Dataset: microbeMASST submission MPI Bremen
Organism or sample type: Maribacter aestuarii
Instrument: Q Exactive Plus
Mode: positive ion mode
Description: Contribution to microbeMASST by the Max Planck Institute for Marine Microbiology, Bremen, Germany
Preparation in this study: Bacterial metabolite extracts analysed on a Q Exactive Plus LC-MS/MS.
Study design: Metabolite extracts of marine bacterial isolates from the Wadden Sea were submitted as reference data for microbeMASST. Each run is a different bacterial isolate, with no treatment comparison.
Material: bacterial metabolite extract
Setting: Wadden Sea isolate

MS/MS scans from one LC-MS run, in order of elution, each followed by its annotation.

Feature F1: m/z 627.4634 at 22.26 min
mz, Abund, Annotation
89.060, 999, C4H9O2+
133.085, 331, C6H13O3+
71.086, 322, C5H11+
57.070, 297, C4H9+
85.101, 277, C6H13+
289.214, 141, 
69.070, 122, C5H9+
83.086, 112, C6H11+
97.101, 97, C7H13+
117.091, 78, C6H13O2+
73.065, 53, C4H9O+
129.102, 50, 
74.097, 49, 
81.070, 49, C6H9+
237.221, 47, C16H29O+
-> Ion C32H67O11+, likely [M+H]+ of C32H66O11; structure open. Likely class: Organooxygen compounds. (p = 0.94).
Possible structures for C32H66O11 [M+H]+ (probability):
CCCCCCCCCCCCOCCOCCOCCOCCOCCOCCOCCOCCOCCOCCO 0.50
CC(C)CC(C)CC(CC(C)C)OCCOCCOCCOCCOCCOCCOCCOCCOCCOCCO 0.05
none of these 0.45

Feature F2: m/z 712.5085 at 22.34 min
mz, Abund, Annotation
523.470, 999, C33H63O4+
184.072, 326, C5H15NO4P+
95.085, 212, C7H11+
74.097, 153, C4H12N+
97.101, 150, C7H13+
109.101, 136, C8H13+
83.086, 73, C6H11+
123.116, 73, 
81.070, 65, C6H9+
57.070, 49, C4H9+
120.966, 42, 
510.712, 42, 
498.214, 41, 
-> Level 4: C36H75NO10P+.

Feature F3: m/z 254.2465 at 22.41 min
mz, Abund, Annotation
254.247, 999, precursor
83.086, 576, C6H11+
219.210, 515, C16H27+ (loss of H2O + NH3)
98.984, 452, 
97.101, 406, C7H13+
69.070, 360, C5H9+
237.221, 353, C16H29O+ (loss of NH3)
149.132, 294, 
114.091, 291, C6H12NO+
135.116, 287, C10H15+
57.070, 286, C4H9+
95.086, 261, C7H11+
81.070, 234, C6H9+
121.101, 215, C9H13+
109.101, 185, C8H13+
100.076, 177, C5H10NO+
111.080, 176, C7H11O+
128.107, 171, C7H14NO+
71.086, 152, C5H11+
125.096, 143, C8H13O+
123.117, 141, 
111.117, 133, C8H15+
163.148, 129, 
97.065, 120, C6H9O+
139.111, 109, C9H15O+
137.132, 107, C10H17+
67.054, 105, C5H7+
55.055, 58, C4H7+
85.102, 52, C6H13+
107.085, 49, C8H11+
142.123, 47, C8H16NO+
86.060, 47, C4H8NO+
156.138, 41, C9H18NO+ (loss of C7H14)
93.069, 37, C7H9+
184.168, 37, 
81.090, 33, 
-> Composition C16H32NO+; not identified further. Likely class: Fatty Acyls. May be an in-source fragment. (p = 1.00)

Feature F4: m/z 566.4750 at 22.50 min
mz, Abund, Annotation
76.040, 999, C2H6NO2+
184.073, 184, C9H12O4+•
326.268, 183, C19H36NO3+
312.252, 148, C18H34NO3+
83.086, 141, C6H11+
121.101, 128, C9H13+
81.070, 114, C6H9+
149.132, 109, C11H17+
135.117, 108, C10H15+
95.086, 108, C7H11+
97.101, 105, C7H13+
69.070, 102, C5H9+
109.101, 87, C8H13+
237.221, 86, C16H29O+
233.226, 80, C17H29+
111.117, 77, C8H15+
71.086, 73, C5H11+
311.313, 46, 
67.055, 44, C5H7+
282.277, 44, 
123.117, 40, 
-> Composition C34H64NO5+; not identified further. Likely class: Carboxylic acids and derivatives. (p = 1.00)

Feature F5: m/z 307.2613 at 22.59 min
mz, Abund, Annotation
307.262, 999, precursor
195.137, 623, C12H19O2+
57.070, 437, C4H9+
71.086, 410, C5H11+
85.101, 309, C6H13+
223.169, 84, C14H23O2+ (loss of C6H12)
155.009, 37, 
121.028, 31, 
-> Ion C20H35O2+, likely [M+H]+ of C20H34O2; structure open. (p = 0.94)
